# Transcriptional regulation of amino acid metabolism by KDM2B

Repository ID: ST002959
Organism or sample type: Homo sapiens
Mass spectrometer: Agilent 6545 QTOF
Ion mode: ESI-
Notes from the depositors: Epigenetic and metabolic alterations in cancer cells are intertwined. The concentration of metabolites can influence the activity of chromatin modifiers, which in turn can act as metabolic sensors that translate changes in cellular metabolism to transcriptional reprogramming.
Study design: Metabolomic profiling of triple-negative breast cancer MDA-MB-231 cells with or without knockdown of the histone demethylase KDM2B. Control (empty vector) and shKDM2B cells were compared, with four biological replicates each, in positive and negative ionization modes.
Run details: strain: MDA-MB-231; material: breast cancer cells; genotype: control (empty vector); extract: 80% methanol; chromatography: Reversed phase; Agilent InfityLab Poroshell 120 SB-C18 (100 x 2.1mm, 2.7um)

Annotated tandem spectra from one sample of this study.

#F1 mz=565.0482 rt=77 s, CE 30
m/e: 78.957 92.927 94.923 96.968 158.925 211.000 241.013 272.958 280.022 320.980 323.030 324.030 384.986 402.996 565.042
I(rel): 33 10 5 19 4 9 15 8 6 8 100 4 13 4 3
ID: Level 2: Uridine diphosphate glucose | C15H24N2O17P2 | [M-H]- | OC1C(CO)OC(OP(=O)(O)OP(=O)(O)OCC2OC(n3ccc(=O)[nH]c3=O)C(O)C2O)C(O)C1O No standard was run, so an isomer is possible.
Peak assignments: 78.957: O3P-; 96.968: H2O4P-; 211.000: C5H8O7P-; 241.013: C5H11N2O5P2-; 323.030: C14H12O7P-; 565.042: C15H23N2O17P2- (precursor)

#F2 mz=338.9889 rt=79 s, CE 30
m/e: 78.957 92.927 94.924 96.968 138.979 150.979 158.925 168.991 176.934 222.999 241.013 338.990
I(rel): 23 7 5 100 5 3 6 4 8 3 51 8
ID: The ion is C6H13O12P2-. This ion alone may not settle the call.
Peak assignments: 78.957: O3P-; 96.968: H2O4P-; 138.979: C2H4O5P-; 338.990: C6H13O12P2- (precursor)

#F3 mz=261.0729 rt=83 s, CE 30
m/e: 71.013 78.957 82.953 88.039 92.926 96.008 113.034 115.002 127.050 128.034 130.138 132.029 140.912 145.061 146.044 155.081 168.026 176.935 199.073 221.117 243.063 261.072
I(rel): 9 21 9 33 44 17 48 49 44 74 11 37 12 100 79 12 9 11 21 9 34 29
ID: Likely formula C9H14N2O7 ([M-H]-, ion C9H13N2O7-).
Ranked candidates for C9H14N2O7 [M-H]-: NC(CCC(=O)O)C(=O)NC(CC(=O)O)C(=O)O 0.16; Glutamylaspartate, NC(CCC(=O)NC(CC(=O)O)C(=O)O)C(=O)O 0.09; Asp-Glu, NC(CC(=O)O)C(=O)NC(CCC(=O)O)C(=O)O 0.06; not listed 0.69
Peak assignments: 71.013: C3H3O2-; 88.039: C3H6NO2-; 96.008: C4H2NO2-; 113.034: C4H5N2O2-; 115.002: C4H3O4-; 127.050: C5H7N2O2-; 128.034: C5H6NO3-; 132.029: C4H6NO4-; 145.061: C5H9N2O3-; 146.044: C5H8NO4-; 155.081: C7H11N2O2-; 261.072: C9H13N2O7- (precursor)

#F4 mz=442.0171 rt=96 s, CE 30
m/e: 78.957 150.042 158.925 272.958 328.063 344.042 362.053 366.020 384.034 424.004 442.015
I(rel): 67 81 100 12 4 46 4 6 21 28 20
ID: Level 2: Guanosine diphosphate | C10H15N5O11P2 | [M-H]- | Nc1nc(=O)c2ncn(C3OC(COP(=O)(O)OP(=O)(O)O)C(O)C3O)c2[nH]1.
Peak assignments: 78.957: O3P- metaphosphate; 272.958: C8H5NO6P2-•; 424.004: C10H12N5O10P2- loss of H2O; 442.015: C10H14N5O11P2- (precursor)

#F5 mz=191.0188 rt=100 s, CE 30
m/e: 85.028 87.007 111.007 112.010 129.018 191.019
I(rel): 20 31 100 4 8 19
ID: Best structure, with high confidence: Citric acid, O=C(O)CC(O)(CC(=O)O)C(=O)O (C6H8O7, [M-H]-).
Ranked candidates for C6H8O7 [M-H]-: Citric acid, O=C(O)CC(O)(CC(=O)O)C(=O)O 0.94; not listed 0.06
Peak assignments: 85.028: C4H5O2-; 87.007: C3H3O3-; 111.007: C5H3O3- loss of CH4O4; 129.018: C5H5O4- loss of CH2O3; 191.019: C6H7O7- (precursor)

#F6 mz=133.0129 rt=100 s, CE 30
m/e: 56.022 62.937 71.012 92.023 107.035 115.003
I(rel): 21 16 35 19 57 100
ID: The ion is C4H5O5-.
Peak assignments: 71.012: C3H3O2- loss of CH2O3; 115.003: C4H3O4- loss of H2O

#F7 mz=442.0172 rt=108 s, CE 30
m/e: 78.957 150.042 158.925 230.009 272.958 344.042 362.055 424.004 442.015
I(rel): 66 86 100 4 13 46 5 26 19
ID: Neutral formula C10H15N5O11P2 ([M-H]-); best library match Guanosine diphosphate, SMILES Nc1nc(=O)c2ncn(C3OC(COP(=O)(O)OP(=O)(O)O)C(O)C3O)c2[nH]1.
Peak assignments: 78.957: O3P- metaphosphate; 272.958: C8H5NO6P2-•; 424.004: C10H12N5O10P2- loss of H2O; 442.015: C10H14N5O11P2- (precursor)

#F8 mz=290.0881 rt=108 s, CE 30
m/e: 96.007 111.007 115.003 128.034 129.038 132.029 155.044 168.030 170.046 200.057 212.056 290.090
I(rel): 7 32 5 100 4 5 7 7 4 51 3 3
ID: Likely formula C11H17NO8 ([M-H]-, ion C11H16NO8-).
Ranked candidates for C11H17NO8 [M-H]-: N-Fructosyl pyroglutamate, O=C(O)C1CCC(=O)N1CC1(O)OC(CO)C(O)C1O 0.06; O=CC(O)C(O)C(O)C(O)COC(=O)C1CCC(=O)N1 0.05; not listed 0.89
Peak assignments: 96.007: C4H2NO2-; 111.007: C5H3O3-; 115.003: C4H3O4-; 128.034: C5H6NO3-; 132.029: C4H6NO4-

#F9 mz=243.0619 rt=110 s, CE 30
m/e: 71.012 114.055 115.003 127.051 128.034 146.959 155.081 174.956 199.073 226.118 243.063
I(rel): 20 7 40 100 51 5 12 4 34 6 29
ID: The ion is C9H11N2O6-. Likely class: Peptidomimetics.
Peak assignments: 71.012: C3H3O2-; 114.055: C5H8NO2-; 115.003: C4H3O4-; 127.051: C5H7N2O2-; 128.034: C5H6NO3-; 155.081: C7H11N2O2- loss of C2O4

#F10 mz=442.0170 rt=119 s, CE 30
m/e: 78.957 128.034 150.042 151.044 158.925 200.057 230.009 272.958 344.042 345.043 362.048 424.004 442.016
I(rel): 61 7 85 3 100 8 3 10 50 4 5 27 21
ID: Neutral formula C10H15N5O11P2 ([M-H]-); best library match Guanosine diphosphate, SMILES c12[nH]c(N)nc(=O)c1ncn2C1OC(COP(=O)(O)OP(=O)(O)O)C(O)C1O.
Peak assignments: 78.957: O3P- metaphosphate; 362.048: C10H13N5O8P- loss of HPO3; 424.004: C10H12N5O10P2- loss of H2O; 442.016: C10H14N5O11P2- (precursor)

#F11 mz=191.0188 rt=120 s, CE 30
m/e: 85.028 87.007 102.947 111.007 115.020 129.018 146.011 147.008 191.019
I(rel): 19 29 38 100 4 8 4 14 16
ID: Likely formula C6H8O7 ([M-H]-, ion C6H7O7-).
Ranked candidates for C6H8O7 [M-H]-: Citric acid, O=C(O)CC(O)(CC(=O)O)C(=O)O 0.27; 2-(dioxiran-3-ylmethyl)-2-hydroxybutanedioic acid, O=C(O)CC(O)(CC1OO1)C(=O)O 0.05; not listed 0.68
Peak assignments: 85.028: C4H5O2-; 87.007: C3H3O3-; 111.007: C5H3O3- loss of CH4O4; 129.018: C5H5O4- loss of CH2O3; 191.019: C6H7O7- (precursor)

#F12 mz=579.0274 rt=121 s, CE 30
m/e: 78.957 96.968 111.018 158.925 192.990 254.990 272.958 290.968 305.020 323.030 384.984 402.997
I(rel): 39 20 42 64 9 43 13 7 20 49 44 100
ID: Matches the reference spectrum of Uridine 5'-diphosphoglucuronic acid. Formula C15H22N2O18P2, ion [M-H]-, structure O=C(O)C1OC(OP(=O)(O)OP(=O)(O)OCC2OC(n3ccc(=O)[nH]c3=O)C(O)C2O)C(O)C(O)C1O. Stereochemistry is not determined.
Peak assignments: 96.968: H2O4P-; 111.018: C4H3N2O2-; 192.990: C5H6O6P-; 305.020: C14H10O6P-; 323.030: C14H12O7P-; 384.984: C14H11O9P2-

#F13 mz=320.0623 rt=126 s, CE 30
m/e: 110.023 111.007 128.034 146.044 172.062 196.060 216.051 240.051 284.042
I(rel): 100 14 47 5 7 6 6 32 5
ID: Likely formula C11H15NO10 ([M-H]-, ion C11H14NO10-).
Ranked candidates for C11H15NO10 [M-H]-: O=C(O)CCC(NC(=O)CC(O)(CC(=O)O)C(=O)O)C(=O)O 0.47; O=C(O)CCC(NC(=O)C(O)(CC(=O)O)CC(=O)O)C(=O)O 0.30; not listed 0.23
Peak assignments: 110.023: C5H4NO2-; 111.007: C5H3O3-; 128.034: C5H6NO3-; 146.044: C5H8NO4-; 196.060: C9H10NO4-

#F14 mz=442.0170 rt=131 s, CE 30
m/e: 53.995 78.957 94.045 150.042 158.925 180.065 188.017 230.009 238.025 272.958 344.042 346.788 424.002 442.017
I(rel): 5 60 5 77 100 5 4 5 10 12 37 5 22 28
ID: Guanosine diphosphate, C10H15N5O11P2, [M-H]-, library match (level 2). SMILES O=P(O)(OCC1OC(n2cnc3c(=O)nc(N)[nH]c32)C(O)C1O)OP(=O)(O)O.
Peak assignments: 272.958: C8H5NO6P2-•; 424.002: C10H12N5O10P2- loss of H2O; 442.017: C10H14N5O11P2- (precursor)

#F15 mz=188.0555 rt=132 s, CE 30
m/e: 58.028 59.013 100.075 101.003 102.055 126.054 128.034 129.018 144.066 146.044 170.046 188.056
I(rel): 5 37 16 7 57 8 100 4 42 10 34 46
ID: [M-H]-, C7H11NO5, C(CC(=O)O)C(N=C(C)O)C(=O)O, N-acetyl-dl-glutamic acid [level 2].
Peak assignments: 59.013: C2H3O2- acetate or sugar cross-ring ion; 100.075: C5H10NO- loss of C2O4; 102.055: C4H8NO2- loss of C3H2O3; 126.054: C6H8NO2- loss of CH2O3; 128.034: C5H6NO3- loss of C2H4O2; 144.066: C6H10NO3- loss of CO2; 146.044: C5H8NO4- loss of C2H2O; 188.056: C7H10NO5- (precursor)

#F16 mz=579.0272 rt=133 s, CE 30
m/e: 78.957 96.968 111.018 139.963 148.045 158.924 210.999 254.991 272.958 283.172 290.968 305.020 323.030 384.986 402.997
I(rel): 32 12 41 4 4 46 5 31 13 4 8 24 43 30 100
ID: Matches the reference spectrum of Uridine 5'-diphosphoglucuronic acid. Formula C15H22N2O18P2, ion [M-H]-, structure P(=O)(O)(OC1OC(C(=O)O)C(O)C(O)C1O)OP(=O)(O)OCC1OC(n2ccc(=O)[nH]c2=O)C(O)C1O. Regioisomers cannot be ruled out by MS2.
Peak assignments: 78.957: O3P-; 96.968: H2O4P-; 111.018: C4H3N2O2-; 210.999: C5H8O7P-; 305.020: C14H10O6P-; 323.030: C14H12O7P-

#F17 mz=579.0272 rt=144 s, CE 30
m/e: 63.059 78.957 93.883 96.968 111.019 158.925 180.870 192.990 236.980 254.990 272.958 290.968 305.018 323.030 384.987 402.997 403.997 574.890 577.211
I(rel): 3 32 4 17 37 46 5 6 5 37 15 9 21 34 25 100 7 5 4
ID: Uridine 5'-diphosphoglucuronic acid, C15H22N2O18P2, [M-H]-, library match (level 2). SMILES O=C(O)C1OC(OP(=O)(O)OP(=O)(O)OCC2OC(n3ccc(=O)[nH]c3=O)C(O)C2O)C(O)C(O)C1O Stereochemistry is not determined.
Peak assignments: 78.957: O3P-; 96.968: H2O4P-; 111.019: C4H3N2O2-; 192.990: C5H6O6P-; 254.990: C6H8O9P-; 305.018: C14H10O6P-; 323.030: C14H12O7P-

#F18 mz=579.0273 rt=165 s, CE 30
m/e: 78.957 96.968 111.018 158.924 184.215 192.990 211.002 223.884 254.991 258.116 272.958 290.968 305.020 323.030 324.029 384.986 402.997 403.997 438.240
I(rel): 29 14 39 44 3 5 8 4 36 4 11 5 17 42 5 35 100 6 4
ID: [M-H]-, C15H22N2O18P2, O=C(O)C1OC(OP(=O)(O)OP(=O)(O)OCC2OC(n3ccc(=O)[nH]c3=O)C(O)C2O)C(O)C(O)C1O, Uridine 5'-diphosphoglucuronic acid [level 2] A positional isomer or stereoisomer could give the same spectrum.
Peak assignments: 96.968: H2O4P-; 111.018: C4H3N2O2-; 192.990: C5H6O6P-; 305.020: C14H10O6P-; 323.030: C14H12O7P-

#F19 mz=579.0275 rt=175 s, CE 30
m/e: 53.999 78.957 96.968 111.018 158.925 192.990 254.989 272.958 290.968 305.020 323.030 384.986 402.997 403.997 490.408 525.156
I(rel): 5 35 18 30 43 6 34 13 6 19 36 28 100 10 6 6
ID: Level 2: Uridine 5'-diphosphoglucuronic acid | C15H22N2O18P2 | [M-H]- | O=C(O)C1OC(OP(=O)(O)OP(=O)(O)OCC2OC(n3ccc(=O)[nH]c3=O)C(O)C2O)C(O)C(O)C1O No standard was run, so an isomer is possible.
Peak assignments: 96.968: H2O4P-; 111.018: C4H3N2O2-; 192.990: C5H6O6P-; 254.989: C6H8O9P-; 305.020: C14H10O6P-; 323.030: C14H12O7P-

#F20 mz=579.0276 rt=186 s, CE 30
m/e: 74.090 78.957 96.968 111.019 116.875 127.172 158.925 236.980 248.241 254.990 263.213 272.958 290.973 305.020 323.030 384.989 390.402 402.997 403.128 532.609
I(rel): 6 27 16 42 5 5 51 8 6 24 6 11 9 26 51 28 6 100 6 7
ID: [M-H]- of Uridine 5'-diphosphoglucuronic acid (C15H22N2O18P2); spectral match. P(=O)(O)(OC1OC(C(=O)O)C(O)C(O)C1O)OP(=O)(O)OCC1OC(n2ccc(=O)[nH]c2=O)C(O)C1O No standard was run, so an isomer is possible.
Peak assignments: 96.968: H2O4P-; 111.019: C4H3N2O2-; 305.020: C14H10O6P-; 323.030: C14H12O7P-; 384.989: C9H10N2O13P-

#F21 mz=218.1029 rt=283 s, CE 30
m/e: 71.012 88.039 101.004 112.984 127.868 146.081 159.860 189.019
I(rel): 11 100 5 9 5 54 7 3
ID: Best structure, with high confidence: pantothenic acid, CC(C)(CO)C(O)C(=O)NCCC(=O)O (C9H17NO5, [M-H]-).
Ranked candidates for C9H17NO5 [M-H]-: pantothenic acid, CC(C)(CO)C(O)C(=O)NCCC(=O)O 0.95; not listed 0.05
Peak assignments: 71.012: C3H3O2-; 88.039: C3H6NO2-; 146.081: C6H12NO3- loss of C3H4O2

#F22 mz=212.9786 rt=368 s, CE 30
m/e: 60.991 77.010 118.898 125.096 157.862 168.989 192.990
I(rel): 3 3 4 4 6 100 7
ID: Best structure, with high confidence: PFBA, O=C(O)C(F)(F)C(F)(F)C(F)(F)F (C4HF7O2, [M-H]-).
Ranked candidates for C4HF7O2 [M-H]-: PFBA, O=C(O)C(F)(F)C(F)(F)C(F)(F)F 0.95; not listed 0.05
Peak assignments: 168.989: C3F7- loss of CO2

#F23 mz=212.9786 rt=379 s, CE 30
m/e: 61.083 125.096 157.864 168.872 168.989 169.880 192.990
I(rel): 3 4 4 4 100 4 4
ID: Best structure, with high confidence: PFBA, O=C(O)C(F)(F)C(F)(F)C(F)(F)F (C4HF7O2, [M-H]-).
Ranked candidates for C4HF7O2 [M-H]-: PFBA, O=C(O)C(F)(F)C(F)(F)C(F)(F)F 0.95; not listed 0.05
Peak assignments: 168.989: C3F7- loss of CO2

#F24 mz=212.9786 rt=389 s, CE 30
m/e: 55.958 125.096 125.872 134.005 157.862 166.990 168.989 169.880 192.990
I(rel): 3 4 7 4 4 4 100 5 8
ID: Best structure, with high confidence: PFBA, O=C(O)C(F)(F)C(F)(F)C(F)(F)F (C4HF7O2, [M-H]-).
Ranked candidates for C4HF7O2 [M-H]-: PFBA, O=C(O)C(F)(F)C(F)(F)C(F)(F)F 0.94; not listed 0.06
Peak assignments: 168.989: C3F7- loss of CO2

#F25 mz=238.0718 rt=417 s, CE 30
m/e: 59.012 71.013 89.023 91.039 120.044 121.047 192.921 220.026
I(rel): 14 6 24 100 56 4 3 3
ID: Best formula C11H13NO5 as [M-H]-; not identified further.
Peak assignments: 59.012: C2H3O2-; 71.013: C3H3O2-; 89.023: C3H5O3-; 91.039: C3H7O3-; 120.044: C7H6NO-
